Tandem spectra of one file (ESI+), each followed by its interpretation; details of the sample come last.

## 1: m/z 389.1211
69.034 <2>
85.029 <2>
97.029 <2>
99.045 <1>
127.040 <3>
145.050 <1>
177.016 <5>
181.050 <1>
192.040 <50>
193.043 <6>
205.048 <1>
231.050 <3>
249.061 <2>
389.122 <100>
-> Fragments: 231.050 C9H11O7+, 177.016 C7H6NaO4+, 127.040 C6H7O3+. C18H22NaO8+; most likely C18H22O8 as [M+Na]+. No structure assigned. Retention time: 9.2 min.
Ranked candidates for C18H22O8 [M+Na]+: COc1cc(C(O)C(CO)Oc2c(OC)cc(O)cc2OC)ccc1O (12%); COc1cc(C(O)COc2c(OC)cc(O)cc2OC)cc(OC)c1O (in silico) (3%); other (85%)

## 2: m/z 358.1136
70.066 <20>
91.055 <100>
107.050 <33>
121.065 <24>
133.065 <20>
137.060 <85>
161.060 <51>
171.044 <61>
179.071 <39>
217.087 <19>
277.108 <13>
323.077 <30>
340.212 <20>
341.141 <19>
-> Peaks explained: 137.060 C8H9O2+, 91.055 C7H7+. Composition C15H20NO9+; not identified further. Retention time: 9.1 min.

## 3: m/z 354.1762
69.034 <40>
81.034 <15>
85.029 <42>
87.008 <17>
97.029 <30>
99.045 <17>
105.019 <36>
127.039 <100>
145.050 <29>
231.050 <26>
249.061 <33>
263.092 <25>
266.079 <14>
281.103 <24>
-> C14H28NO9+; most likely C14H24O9 as [M+NH4]+. No structure assigned. Retention time: 9.1 min.

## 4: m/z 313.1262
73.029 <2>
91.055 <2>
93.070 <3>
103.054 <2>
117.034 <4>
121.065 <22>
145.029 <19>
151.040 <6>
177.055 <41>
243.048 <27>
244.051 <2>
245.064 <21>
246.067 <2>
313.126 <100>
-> C13H22NaO7+; most likely C13H22O7 as [M+Na]+. No structure assigned. Another ion of the same compound would help confirm this. Retention time: 9.1 min.

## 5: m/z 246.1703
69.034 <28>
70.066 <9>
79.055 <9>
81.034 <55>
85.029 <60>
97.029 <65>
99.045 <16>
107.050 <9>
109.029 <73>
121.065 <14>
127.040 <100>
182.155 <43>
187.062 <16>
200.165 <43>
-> Main product ions: 127.040 C6H7O3+, 109.029 C6H5O2+, 97.029 C5H5O2+, 85.029 C4H5O2+. Composition C12H24NO4+; not identified further. Retention time: 9.1 min.

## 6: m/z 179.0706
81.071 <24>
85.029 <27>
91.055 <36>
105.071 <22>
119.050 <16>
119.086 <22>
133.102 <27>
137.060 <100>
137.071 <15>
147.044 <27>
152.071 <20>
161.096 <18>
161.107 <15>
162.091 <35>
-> Fragments: 137.060 C8H9O2+, 91.055 C7H7+, 85.029 C4H5O2+. Composition C10H11O3+; not identified further. Retention time: 9.0 min.

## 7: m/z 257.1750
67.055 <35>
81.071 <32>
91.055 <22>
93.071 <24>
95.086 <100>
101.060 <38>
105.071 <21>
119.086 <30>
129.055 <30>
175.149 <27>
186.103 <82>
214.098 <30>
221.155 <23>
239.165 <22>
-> Fragment formulas: 129.055 C6H9O3+, 119.086 C9H11+, 101.060 C5H9O2+, 95.086 C7H11+, 81.071 C6H9+, 67.055 C5H7+. Composition C14H25O4+; not identified further. Retention time: 9.1 min.

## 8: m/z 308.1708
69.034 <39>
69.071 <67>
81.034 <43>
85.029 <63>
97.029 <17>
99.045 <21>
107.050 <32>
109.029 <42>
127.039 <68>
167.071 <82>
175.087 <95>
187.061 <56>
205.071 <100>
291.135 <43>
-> Fragment formulas: 205.071 C8H13O6+, 167.071 C9H11O3+, 127.039 C6H7O3+, 85.029 C4H5O2+, 81.034 C5H5O+, 69.071 C5H9+. C13H26NO7+; most likely C13H22O7 as [M+NH4]+. No structure assigned. Retention time: 9.1 min.

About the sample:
Source: Cyrtopodium glutiniferum
MS platform: Q Exactive Plus
Preparation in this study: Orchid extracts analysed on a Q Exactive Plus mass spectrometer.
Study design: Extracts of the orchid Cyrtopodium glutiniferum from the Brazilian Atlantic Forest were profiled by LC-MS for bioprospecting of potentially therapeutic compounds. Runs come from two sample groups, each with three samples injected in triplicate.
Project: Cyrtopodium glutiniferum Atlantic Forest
